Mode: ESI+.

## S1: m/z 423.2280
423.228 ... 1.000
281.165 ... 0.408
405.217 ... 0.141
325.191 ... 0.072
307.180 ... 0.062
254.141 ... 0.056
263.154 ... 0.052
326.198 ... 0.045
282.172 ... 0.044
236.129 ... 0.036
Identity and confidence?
C25H31N2O4+; most likely C25H30N2O4 as [M+H]+. No structure assigned. Estimated probability 0.95. Observed at 3.1 min.
Fragment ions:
  236.129 C13H18NO3+
  254.141 C16H18N2O+•
  263.154 C18H19N2+
  281.165 C18H21N2O+
  307.180 C20H23N2O+
  325.191 C20H25N2O2+ (loss of C5H6O2)
  405.217 C25H29N2O3+ (loss of H2O)
  423.228 precursor

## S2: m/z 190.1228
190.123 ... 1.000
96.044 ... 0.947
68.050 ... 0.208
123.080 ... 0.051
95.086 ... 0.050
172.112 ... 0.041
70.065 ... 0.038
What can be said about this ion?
Composition C12H16NO+; not identified further. Estimated probability 0.99. Observed at 3.2 min.
Fragment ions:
  68.050 C4H6N+
  70.065 C4H8N+
  95.086 C7H11+ (loss of C5H5NO)
  96.044 C5H6NO+ (loss of C7H10)
  123.080 C8H11O+ (loss of C4H5N)
  172.112 C12H14N+ (loss of H2O)
  190.123 precursor

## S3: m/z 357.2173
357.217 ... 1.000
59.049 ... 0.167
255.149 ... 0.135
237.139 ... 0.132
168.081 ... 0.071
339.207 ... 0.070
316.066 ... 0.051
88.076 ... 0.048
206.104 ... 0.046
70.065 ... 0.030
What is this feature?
Tentative composition C21H29N2O3+. Estimated probability 0.61. Observed at 3.2 min.
Fragment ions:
  59.049 C3H7O+
  70.065 C4H8N+
  88.076 C4H10NO+
  168.081 C12H10N+
  237.139 C16H17N2+
  255.149 C16H19N2O+
  339.207 C21H27N2O2+ (loss of H2O)
  357.217 precursor

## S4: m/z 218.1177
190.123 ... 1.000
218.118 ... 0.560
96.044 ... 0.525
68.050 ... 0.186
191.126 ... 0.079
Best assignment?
Composition C13H16NO2+; not identified further. Estimated probability 1.00. Observed at 3.2 min.
Fragment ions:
  68.050 C4H6N+
  96.044 C5H6NO+
  190.123 C12H16NO+ (loss of CO)
  218.118 precursor

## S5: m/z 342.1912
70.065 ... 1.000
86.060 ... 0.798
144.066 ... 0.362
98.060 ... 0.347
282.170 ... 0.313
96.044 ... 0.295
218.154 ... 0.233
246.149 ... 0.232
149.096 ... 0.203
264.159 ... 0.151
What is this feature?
Composition C17H28NO6+; not identified further. Estimated probability 1.00. Observed at 3.7 min.
Fragment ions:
  70.065 C4H8N+
  86.060 C4H8NO+
  96.044 C5H6NO+
  98.060 C5H8NO+
  144.066 C6H10NO3+
  149.096 C10H13O+
  218.154 C14H20NO+
  246.149 C15H20NO2+ (loss of C2H8O4)
  264.159 C15H22NO3+ (loss of C2H6O3)
  282.170 C15H24NO4+ (loss of C2H4O2)

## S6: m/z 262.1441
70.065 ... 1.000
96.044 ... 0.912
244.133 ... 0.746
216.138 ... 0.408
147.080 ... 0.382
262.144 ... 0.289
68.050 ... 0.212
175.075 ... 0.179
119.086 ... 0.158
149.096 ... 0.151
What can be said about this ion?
Composition C15H20NO3+; not identified further. Estimated probability 1.00. Observed at 3.8 min.
Fragment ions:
  68.050 C4H6N+
  70.065 C4H8N+
  96.044 C5H6NO+
  119.086 C9H11+
  147.080 C10H11O+
  149.096 C10H13O+
  175.075 C11H11O2+ (loss of C4H9NO)
  216.138 C14H18NO+ (loss of CH2O2)
  244.133 C15H18NO2+ (loss of H2O)
  262.144 precursor

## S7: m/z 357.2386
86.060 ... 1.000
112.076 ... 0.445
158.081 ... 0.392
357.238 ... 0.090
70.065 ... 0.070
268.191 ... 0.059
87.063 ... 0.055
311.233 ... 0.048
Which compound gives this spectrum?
Tentative composition C18H33N2O5+. Estimated probability 0.78. Observed at 3.8 min.
Fragment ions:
  70.065 C4H8N+
  86.060 C4H8NO+
  112.076 C6H10NO+
  158.081 C7H12NO3+
  268.191 C15H26NO3+ (loss of C3H7NO2)
  311.233 C17H31N2O3+ (loss of CH2O2)
  357.238 precursor

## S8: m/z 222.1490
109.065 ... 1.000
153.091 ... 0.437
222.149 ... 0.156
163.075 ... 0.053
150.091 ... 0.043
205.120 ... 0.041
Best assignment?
Composition C13H20NO2+; not identified further. Estimated probability 0.98. Observed at 3.4 min.
Fragment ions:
  109.065 C7H9O+
  150.091 C9H12NO+ (loss of C4H8O)
  153.091 C9H13O2+ (loss of C4H7N)
  163.075 C10H11O2+ (loss of C3H9N)
  222.149 precursor

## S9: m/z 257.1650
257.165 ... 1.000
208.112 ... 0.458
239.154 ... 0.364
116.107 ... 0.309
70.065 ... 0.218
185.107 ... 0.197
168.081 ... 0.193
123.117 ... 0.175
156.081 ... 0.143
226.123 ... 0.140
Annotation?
C16H21N2O+; most likely C16H20N2O as [M+H]+. No structure assigned. Estimated probability 0.99. Observed at 2.8 min.
Fragment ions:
  70.065 C4H8N+
  116.107 C6H14NO+
  123.117 C9H15+
  156.081 C11H10N+
  168.081 C12H10N+ (loss of C4H11NO)
  185.107 C12H13N2+ (loss of C4H8O)
  208.112 C15H14N+ (loss of CH7NO)
  226.123 C15H16NO+ (loss of CH5N)
  239.154 C16H19N2+ (loss of H2O)
  257.165 precursor
Structure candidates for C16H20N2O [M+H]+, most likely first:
  Chanoclavine-I, CNC1Cc2c[nH]c3cccc(c23)C1C=C(C)CO, p=0.17
  Fumigaclavine B, CC1CN(C)C2Cc3c[nH]c4cccc(c34)C2C1O, p=0.06
  Paliclavine, C=C(C)C(O)C1c2cccc3[nH]cc(c23)CC1NC, p=0.04
  none of these, p=0.73

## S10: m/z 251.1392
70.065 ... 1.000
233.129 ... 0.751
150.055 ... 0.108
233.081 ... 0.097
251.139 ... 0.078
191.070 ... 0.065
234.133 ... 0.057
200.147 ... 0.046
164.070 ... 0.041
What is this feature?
Composition C13H19N2O3+; not identified further. Estimated probability 0.98. Observed at 1.6 min.
Fragment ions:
  70.065 C4H8N+
  150.055 C8H8NO2+
  164.070 C9H10NO2+ (loss of C4H9NO)
  191.070 C11H11O3+ (loss of C2H8N2)
  233.129 C13H17N2O2+ (loss of H2O)
  251.139 precursor

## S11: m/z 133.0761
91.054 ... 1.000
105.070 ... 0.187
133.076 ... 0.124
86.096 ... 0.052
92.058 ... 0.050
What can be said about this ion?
C8H9N2+; most likely C8H8N2 as [M+H]+. No structure assigned. Likely class: Benzene and substituted derivatives. Estimated probability 0.94. Observed at 2.3 min.
Fragment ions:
  91.054 C7H7+ (loss of CH2N2)
  133.076 precursor
Structure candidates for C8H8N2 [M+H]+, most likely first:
  benzylcyanamide, N#CNCc1ccccc1, p=0.35
  none of these, p=0.65

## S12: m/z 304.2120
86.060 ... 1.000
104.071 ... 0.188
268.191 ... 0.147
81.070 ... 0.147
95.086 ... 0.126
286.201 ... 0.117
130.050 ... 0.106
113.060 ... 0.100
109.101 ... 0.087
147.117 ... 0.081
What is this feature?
Level 3: related to the [M+H]+ ion of 3-hydroxynonanoyl GABA, CCCCCCC(O)CC(=O)NCCCC(=O)O, with +C2H4O (+44.0262 Da). That gives C15H29NO5 ([M+H]+). The link is tentative. Observed at 3.9 min.
Fragment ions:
  81.070 C6H9+
  86.060 C4H8NO+
  95.086 C7H11+
  104.071 C4H10NO2+
  113.060 C6H9O2+
  130.050 C5H8NO3+
  268.191 C15H26NO3+ (loss of 2 H2O)
  286.201 C15H28NO4+ (loss of H2O)

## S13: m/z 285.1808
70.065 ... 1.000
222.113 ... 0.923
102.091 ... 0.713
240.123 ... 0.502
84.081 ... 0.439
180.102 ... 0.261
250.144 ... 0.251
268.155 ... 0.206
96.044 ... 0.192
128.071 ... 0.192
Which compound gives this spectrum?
C14H25N2O4+; most likely C14H21NO4 as [M+NH4]+. No structure assigned. Estimated probability 0.99. Observed at 2.7 min.
Fragment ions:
  70.065 C4H8N+
  84.081 C5H10N+
  96.044 C5H6NO+
  102.091 C5H12NO+
  128.071 C6H10NO2+
  180.102 C10H14NO2+
  222.113 C12H16NO3+ (loss of C2H9NO)
  240.123 C12H18NO4+ (loss of C2H7N)
  250.144 C14H20NO3+ (loss of H2O + NH3)
  268.155 C14H22NO4+ (loss of NH3)

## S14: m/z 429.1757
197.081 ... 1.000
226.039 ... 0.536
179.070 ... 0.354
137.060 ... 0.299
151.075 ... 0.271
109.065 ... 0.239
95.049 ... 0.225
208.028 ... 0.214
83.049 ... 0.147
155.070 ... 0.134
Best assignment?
Composition C20H29O10+; not identified further. Estimated probability 0.98. Observed at 1.2 min.
Fragment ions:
  83.049 C5H7O+
  95.049 C6H7O+
  109.065 C7H9O+
  137.060 C8H9O2+
  151.075 C9H11O2+
  155.070 C8H11O3+
  179.070 C10H11O3+
  197.081 C10H13O4+

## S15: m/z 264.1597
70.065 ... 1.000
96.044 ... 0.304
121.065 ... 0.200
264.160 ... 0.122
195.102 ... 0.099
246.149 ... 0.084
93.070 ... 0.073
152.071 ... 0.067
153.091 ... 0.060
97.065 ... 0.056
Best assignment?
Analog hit: *N1C=CCC1 with * = one 11:1;O3 acyl chain | [M+H-H2O]+ | delta -2.0157 | -H2. Ion formula C15H22NO3+. Treat the relationship as a lead only. Observed at 2.9 min.
Fragment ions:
  70.065 C4H8N+
  93.070 C7H9+
  96.044 C5H6NO+
  97.065 C6H9O+
  121.065 C8H9O+
  152.071 C8H10NO2+
  195.102 C11H15O3+ (loss of C4H7N)
  246.149 C15H20NO2+ (loss of H2O)
  264.160 precursor

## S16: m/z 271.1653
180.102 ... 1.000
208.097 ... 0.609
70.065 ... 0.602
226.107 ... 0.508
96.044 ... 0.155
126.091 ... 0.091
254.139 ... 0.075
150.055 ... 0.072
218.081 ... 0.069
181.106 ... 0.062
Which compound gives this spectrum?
C13H23N2O4+; most likely C13H19NO4 as [M+NH4]+. No structure assigned. Estimated probability 0.99. Observed at 2.1 min.
Fragment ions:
  70.065 C4H8N+
  96.044 C5H6NO+
  126.091 C7H12NO+
  180.102 C10H14NO2+ (loss of C3H9NO2)
  208.097 C11H14NO3+ (loss of C2H9NO)
  226.107 C11H16NO4+ (loss of C2H7N)
  254.139 C13H20NO4+ (loss of NH3)

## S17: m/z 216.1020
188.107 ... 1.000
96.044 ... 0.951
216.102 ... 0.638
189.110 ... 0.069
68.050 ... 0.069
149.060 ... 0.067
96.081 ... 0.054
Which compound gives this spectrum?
Composition C13H14NO2+; not identified further. Estimated probability 0.98. Observed at 3.1 min.
Fragment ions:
  68.050 C4H6N+
  96.044 C5H6NO+
  96.081 C6H10N+
  149.060 C9H9O2+ (loss of C4H5N)
  188.107 C12H14NO+ (loss of CO)
  216.102 precursor

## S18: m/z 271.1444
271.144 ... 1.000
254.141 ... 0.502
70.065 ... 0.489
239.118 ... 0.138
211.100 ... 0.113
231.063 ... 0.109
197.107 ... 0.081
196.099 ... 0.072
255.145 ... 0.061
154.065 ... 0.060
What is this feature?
C16H19N2O2+; most likely C16H18N2O2 as [M+H]+. No structure assigned. Estimated probability 0.93. Observed at 2.8 min.
Fragment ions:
  70.065 C4H8N+
  154.065 C11H8N+
  196.099 C13H12N2+•
  197.107 C13H13N2+ (loss of C3H6O2)
  211.100 C14H13NO+•
  239.118 C15H15N2O+ (loss of CH4O)
  254.141 C16H18N2O+•
  271.144 precursor

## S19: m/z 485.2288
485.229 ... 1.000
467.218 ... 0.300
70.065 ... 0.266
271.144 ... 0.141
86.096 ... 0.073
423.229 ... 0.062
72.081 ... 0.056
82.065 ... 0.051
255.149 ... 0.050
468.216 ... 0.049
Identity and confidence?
Tentative composition C26H33N2O7+. Estimated probability 0.59. Observed at 3.2 min.
Fragment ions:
  70.065 C4H8N+
  72.081 C4H10N+
  82.065 C5H8N+
  86.096 C5H12N+
  255.149 C16H19N2O+
  271.144 C16H19N2O2+
  423.229 C25H31N2O4+ (loss of CH2O3)
  467.218 C26H31N2O6+ (loss of H2O)
  485.229 precursor

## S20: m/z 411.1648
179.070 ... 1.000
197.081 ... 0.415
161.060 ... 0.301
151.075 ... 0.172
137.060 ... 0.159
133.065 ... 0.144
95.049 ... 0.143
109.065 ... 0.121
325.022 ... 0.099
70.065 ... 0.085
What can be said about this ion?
Composition C20H27O9+; not identified further. Estimated probability 0.95. Observed at 1.3 min.
Fragment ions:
  95.049 C6H7O+
  109.065 C7H9O+
  133.065 C9H9O+
  137.060 C8H9O2+
  151.075 C9H11O2+
  161.060 C10H9O2+
  179.070 C10H11O3+
  197.081 C10H13O4+

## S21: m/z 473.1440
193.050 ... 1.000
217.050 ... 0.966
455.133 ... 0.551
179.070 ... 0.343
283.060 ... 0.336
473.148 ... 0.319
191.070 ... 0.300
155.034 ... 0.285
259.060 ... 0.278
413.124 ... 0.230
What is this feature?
Formula only (level 4): ion C24H25O10+; adduct uncertain. Observed at 3.8 min.
Fragment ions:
  155.034 C7H7O4+
  179.070 C10H11O3+
  191.070 C11H11O3+
  193.050 C10H9O4+
  217.050 C12H9O4+
  259.060 C14H11O5+
  283.060 C16H11O5+
  413.124 C22H21O8+ (loss of C2H4O2)
  455.133 C24H23O9+ (loss of H2O)
  473.148 precursor

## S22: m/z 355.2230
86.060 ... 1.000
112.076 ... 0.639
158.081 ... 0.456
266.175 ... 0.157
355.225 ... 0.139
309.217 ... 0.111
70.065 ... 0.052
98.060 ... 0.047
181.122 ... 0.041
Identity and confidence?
Tentative composition C18H31N2O5+. Estimated probability 0.85. Observed at 3.8 min.
Fragment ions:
  70.065 C4H8N+
  86.060 C4H8NO+
  98.060 C5H8NO+
  112.076 C6H10NO+
  158.081 C7H12NO3+
  181.122 C11H17O2+
  266.175 C15H24NO3+ (loss of C3H7NO2)
  309.217 C17H29N2O3+ (loss of CH2O2)
  355.225 precursor

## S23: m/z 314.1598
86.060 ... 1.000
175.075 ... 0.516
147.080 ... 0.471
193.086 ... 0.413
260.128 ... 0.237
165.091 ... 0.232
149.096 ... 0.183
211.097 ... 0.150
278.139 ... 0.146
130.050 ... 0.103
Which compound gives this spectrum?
C15H24NO6+; most likely C15H23NO6 as [M+H]+. No structure assigned. Estimated probability 0.94. Observed at 3.1 min.
Fragment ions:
  86.060 C4H8NO+
  130.050 C5H8NO3+
  147.080 C10H11O+
  149.096 C10H13O+
  165.091 C10H13O2+
  193.086 C11H13O3+
  211.097 C11H15O4+
  260.128 C15H18NO3+ (loss of 3 H2O)
  278.139 C15H20NO4+ (loss of 2 H2O)

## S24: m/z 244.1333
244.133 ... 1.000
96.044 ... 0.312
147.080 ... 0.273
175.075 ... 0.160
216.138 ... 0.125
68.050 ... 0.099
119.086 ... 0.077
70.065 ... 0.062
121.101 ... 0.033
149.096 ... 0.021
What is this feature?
Composition C15H18NO2+; not identified further. Estimated probability 0.99. Observed at 3.8 min.
Fragment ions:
  68.050 C4H6N+
  70.065 C4H8N+
  96.044 C5H6NO+
  119.086 C9H11+
  121.101 C9H13+
  147.080 C10H11O+ (loss of C5H7NO)
  149.096 C10H13O+ (loss of C5H5NO)
  175.075 C11H11O2+ (loss of C4H7N)
  216.138 C14H18NO+ (loss of CO)
  244.133 precursor

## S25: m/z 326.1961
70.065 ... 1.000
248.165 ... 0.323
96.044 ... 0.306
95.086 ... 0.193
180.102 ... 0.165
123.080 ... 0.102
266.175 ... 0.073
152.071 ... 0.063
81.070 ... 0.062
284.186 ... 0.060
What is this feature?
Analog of *N1C=CCC1 with * = one 11:1;O3 acyl chain; mass difference +42.0106, +C2H2O. Likely C17H27NO5, observed as [M+H]+. Treat the relationship as a lead only. Observed at 3.9 min.
Fragment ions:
  70.065 C4H8N+
  81.070 C6H9+
  95.086 C7H11+
  96.044 C5H6NO+
  123.080 C8H11O+
  152.071 C8H10NO2+
  180.102 C10H14NO2+
  248.165 C15H22NO2+ (loss of C2H6O3)
  266.175 C15H24NO3+ (loss of C2H4O2)
  284.186 C15H26NO4+ (loss of C2H2O)

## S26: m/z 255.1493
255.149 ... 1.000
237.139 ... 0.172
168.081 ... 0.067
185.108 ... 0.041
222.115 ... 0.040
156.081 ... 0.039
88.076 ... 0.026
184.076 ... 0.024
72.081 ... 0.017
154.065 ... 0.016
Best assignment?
Composition C16H19N2O+; not identified further. Estimated probability 0.99. Observed at 1.9 min.
Fragment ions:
  72.081 C4H10N+
  88.076 C4H10NO+
  154.065 C11H8N+
  156.081 C11H10N+ (loss of C5H9NO)
  168.081 C12H10N+ (loss of C4H9NO)
  184.076 C12H10NO+ (loss of C4H9N)
  185.108 C12H13N2+ (loss of C4H6O)
  222.115 C15H14N2+•
  237.139 C16H17N2+ (loss of H2O)
  255.149 precursor

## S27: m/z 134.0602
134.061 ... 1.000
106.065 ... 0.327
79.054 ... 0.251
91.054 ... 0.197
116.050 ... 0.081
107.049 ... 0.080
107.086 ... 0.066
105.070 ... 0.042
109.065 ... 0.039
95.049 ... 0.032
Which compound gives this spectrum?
Composition C8H8NO+; not identified further. Estimated probability 1.00. Observed at 3.2 min.
Fragment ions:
  79.054 C6H7+ (loss of C2HNO)
  91.054 C7H7+ (loss of HNCO)
  95.049 C6H7O+ (loss of C2HN)
  106.065 C7H8N+ (loss of CO)
  107.049 C7H7O+ (loss of HCN)
  116.050 C8H6N+ (loss of H2O)
  134.061 precursor

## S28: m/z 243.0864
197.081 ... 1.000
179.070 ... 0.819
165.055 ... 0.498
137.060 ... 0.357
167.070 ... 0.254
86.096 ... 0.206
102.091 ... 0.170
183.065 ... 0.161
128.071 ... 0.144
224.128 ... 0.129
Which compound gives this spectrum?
Ion C11H15O6+; neutral C11H14O6, RDBE 5; structure open. Observed at 1.9 min.
Fragment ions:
  137.060 C8H9O2+
  165.055 C9H9O3+ (loss of C2H6O3)
  167.070 C9H11O3+ (loss of C2H4O3)
  179.070 C10H11O3+ (loss of CH2O2 + H2O)
  183.065 C9H11O4+ (loss of C2H4O2)
  197.081 C10H13O4+ (loss of CH2O2)

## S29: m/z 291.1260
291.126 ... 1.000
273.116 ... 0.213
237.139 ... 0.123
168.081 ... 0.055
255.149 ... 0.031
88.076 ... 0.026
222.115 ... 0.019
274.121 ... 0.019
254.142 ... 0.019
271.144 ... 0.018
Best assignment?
C16H20ClN2O+; most likely C16H19ClN2O as [M+H]+. No structure assigned. Estimated probability 0.95. Observed at 2.9 min.
Fragment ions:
  88.076 C4H10NO+
  168.081 C12H10N+
  237.139 C16H17N2+ (loss of H3ClO)
  255.149 C16H19N2O+ (loss of HCl)
  273.116 C16H18ClN2+ (loss of H2O)
  291.126 precursor

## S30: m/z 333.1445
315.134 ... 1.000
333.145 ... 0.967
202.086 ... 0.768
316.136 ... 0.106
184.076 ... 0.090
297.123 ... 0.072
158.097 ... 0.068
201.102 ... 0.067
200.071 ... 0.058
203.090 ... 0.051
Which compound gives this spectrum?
C17H21N2O5+ fits the precursor and fragments; [M+H]+ of C17H20N2O5. Structure not assigned. Observed at 3.4 min.
Fragment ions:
  158.097 C11H12N+
  184.076 C12H10NO+
  200.071 C12H10NO2+
  201.102 C12H13N2O+
  202.086 C12H12NO2+
  297.123 C17H17N2O3+ (loss of 2 H2O)
  315.134 C17H19N2O4+ (loss of H2O)
  333.145 precursor

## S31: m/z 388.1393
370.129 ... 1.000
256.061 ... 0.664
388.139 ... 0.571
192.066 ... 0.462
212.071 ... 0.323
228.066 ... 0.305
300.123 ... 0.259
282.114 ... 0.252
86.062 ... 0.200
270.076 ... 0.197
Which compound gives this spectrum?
C20H22NO7+; most likely C20H21NO7 as [M+H]+. No structure assigned. Estimated probability 0.91. Observed at 3.8 min.
Fragment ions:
  192.066 C10H10NO3+
  212.071 C13H10NO2+
  228.066 C13H10NO3+
  256.061 C14H10NO4+
  270.076 C15H12NO4+
  300.123 C17H18NO4+ (loss of C3H4O3)
  370.129 C20H20NO6+ (loss of H2O)
  388.139 precursor

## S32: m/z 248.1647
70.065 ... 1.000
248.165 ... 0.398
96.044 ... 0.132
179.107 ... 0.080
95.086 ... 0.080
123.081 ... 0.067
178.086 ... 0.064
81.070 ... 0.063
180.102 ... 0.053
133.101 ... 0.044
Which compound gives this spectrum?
Composition C15H22NO2+; not identified further. Likely class: Organooxygen compounds. Estimated probability 1.00. Observed at 3.3 min.
Fragment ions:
  70.065 C4H8N+
  81.070 C6H9+
  95.086 C7H11+
  96.044 C5H6NO+
  123.081 C8H11O+
  133.101 C10H13+
  178.086 C10H12NO2+ (loss of C5H10)
  179.107 C11H15O2+ (loss of C4H7N)
  180.102 C10H14NO2+ (loss of C5H8)
  248.165 precursor
Structure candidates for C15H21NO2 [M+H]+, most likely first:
  CC=CC=CCCC(=O)C(C)C(=O)N1C=CCC1 (in silico), p=0.18
  none of these, p=0.82

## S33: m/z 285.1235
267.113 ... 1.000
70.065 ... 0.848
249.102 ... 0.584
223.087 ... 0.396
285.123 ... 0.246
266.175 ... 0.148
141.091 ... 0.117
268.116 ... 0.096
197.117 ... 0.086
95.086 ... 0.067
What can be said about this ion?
C16H17N2O3+; most likely C16H16N2O3 as [M+H]+. No structure assigned. Estimated probability 0.98. Observed at 2.4 min.
Fragment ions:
  70.065 C4H8N+
  95.086 C7H11+
  141.091 C8H13O2+
  223.087 C14H11N2O+ (loss of C2H6O2)
  249.102 C16H13N2O+ (loss of 2 H2O)
  267.113 C16H15N2O2+ (loss of H2O)
  285.123 precursor

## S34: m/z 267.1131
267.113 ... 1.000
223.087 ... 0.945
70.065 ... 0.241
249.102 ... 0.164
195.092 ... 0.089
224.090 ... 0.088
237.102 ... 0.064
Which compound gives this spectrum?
Composition C16H15N2O2+; not identified further. Estimated probability 1.00. Observed at 3.3 min.
Fragment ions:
  70.065 C4H8N+
  195.092 C13H11N2+ (loss of C3H4O2)
  223.087 C14H11N2O+ (loss of C2H4O)
  237.102 C15H13N2O+ (loss of CH2O)
  249.102 C16H13N2O+ (loss of H2O)
  267.113 precursor

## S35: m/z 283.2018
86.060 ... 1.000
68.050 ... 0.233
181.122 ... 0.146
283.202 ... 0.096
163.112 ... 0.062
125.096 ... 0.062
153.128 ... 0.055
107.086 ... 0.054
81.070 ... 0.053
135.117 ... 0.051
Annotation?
Composition C15H27N2O3+; not identified further. Estimated probability 0.99. Observed at 3.7 min.
Fragment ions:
  68.050 C4H6N+
  81.070 C6H9+
  86.060 C4H8NO+
  107.086 C8H11+
  125.096 C8H13O+
  135.117 C10H15+
  153.128 C10H17O+
  163.112 C11H15O+
  181.122 C11H17O2+
  283.202 precursor

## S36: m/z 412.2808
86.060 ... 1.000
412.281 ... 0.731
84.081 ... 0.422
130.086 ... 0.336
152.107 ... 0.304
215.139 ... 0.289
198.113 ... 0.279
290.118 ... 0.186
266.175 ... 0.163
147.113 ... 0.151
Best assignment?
C21H38N3O5+; most likely C21H37N3O5 as [M+H]+. No structure assigned. Likely class: Carboxylic acids and derivatives. Estimated probability 0.89. Observed at 3.4 min.
Fragment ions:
  84.081 C5H10N+
  86.060 C4H8NO+
  130.086 C6H12NO2+
  147.113 C6H15N2O2+
  152.107 C9H14NO+
  198.113 C10H16NO3+
  215.139 C10H19N2O3+
  266.175 C15H24NO3+
  412.281 precursor

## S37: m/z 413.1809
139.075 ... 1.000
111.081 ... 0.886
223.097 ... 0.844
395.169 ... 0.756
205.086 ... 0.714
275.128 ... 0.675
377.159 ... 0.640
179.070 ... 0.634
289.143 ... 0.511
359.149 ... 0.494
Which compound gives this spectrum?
Level 4: C20H28O9 | [M+H]+. Observed at 2.9 min.
Fragment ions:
  111.081 C7H11O+
  139.075 C8H11O2+
  179.070 C10H11O3+
  205.086 C12H13O3+
  223.097 C12H15O4+
  275.128 C16H19O4+
  289.143 C17H21O4+
  359.149 C20H23O6+ (loss of 3 H2O)
  377.159 C20H25O7+ (loss of 2 H2O)
  395.169 C20H27O8+ (loss of H2O)

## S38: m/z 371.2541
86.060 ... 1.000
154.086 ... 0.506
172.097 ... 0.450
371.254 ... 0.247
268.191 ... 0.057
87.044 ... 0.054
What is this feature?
Tentative composition C19H35N2O5+. Estimated probability 0.87. Observed at 3.8 min.
Fragment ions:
  86.060 C4H8NO+
  87.044 C4H7O2+
  154.086 C8H12NO2+
  172.097 C8H14NO3+
  268.191 C15H26NO3+
  371.254 precursor

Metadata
Organism listed for the study: Alternaria
Mass spectrometer: Q Exactive
Sample: extract: ethyl acetate; method: C18 reverse phase, positive ESI, Q Exactive; material: fungal culture extract; time: 3 weeks
Data set: Chemical and Genetic Fungal Diversity
